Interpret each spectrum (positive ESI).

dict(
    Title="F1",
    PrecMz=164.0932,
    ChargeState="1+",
    ms2=[(54.0347, 100, "C3H4N+ loss of C4H6N4"), (81.0454, 61, "C4H5N2+ loss of C3H5N3"), (83.0610, 12, "C4H7N2+ loss of C3H3N3"), (95.0609, 11, "C5H7N2+ loss of C2H3N3"), (122.0716, 85, "C6H8N3+ loss of CH2N2"), (123.0669, 11, "C5H7N4+ loss of C2H3N"), (136.0871, 20), (140.0820, 26), (148.0870, 12), (164.0933, 18, "C7H10N5+ precursor")]
)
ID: Composition C7H10N5+; not identified further. Observed at 772 s.

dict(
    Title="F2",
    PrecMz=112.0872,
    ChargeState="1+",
    ms2=[(70.0658, 19, "C4H8N+ loss of CH2N2"), (71.0610, 2, "C3H7N2+ loss of C2H3N"), (71.0692, 1), (72.9377, 1), (85.0766, 7, "C4H9N2+ loss of HCN"), (88.0124, 1), (95.0609, 5, "C5H7N2+ loss of NH3"), (97.0640, 1), (110.0717, 1), (112.0873, 100, "C5H10N3+ precursor")]
)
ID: Composition C5H10N3+; not identified further. Observed at 804 s.

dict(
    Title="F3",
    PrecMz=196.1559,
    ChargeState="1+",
    ms2=[(85.0766, 24, "C4H9N2+ loss of C5H9N3"), (110.0718, 22, "C5H8N3+ loss of C4H10N2"), (111.0929, 15, "C6H11N2+ loss of C3H7N3"), (112.0873, 100, "C5H10N3+ loss of C4H8N2"), (114.1039, 13, "C5H12N3+ loss of C4H6N2"), (137.1080, 10, "C8H13N2+ loss of CH5N3"), (138.1027, 37, "C7H12N3+ loss of C2H6N2"), (151.0992, 11, "C7H11N4+ loss of C2H7N"), (179.1304, 17, "C9H15N4+ loss of NH3"), (196.1557, 71, "C9H18N5+ precursor")]
)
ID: Tentative composition C9H18N5+. Observed at 790 s.

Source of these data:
MS platform: Q Exactive
Run type: blank
Project: samples run for paper
Keywords: negative mode
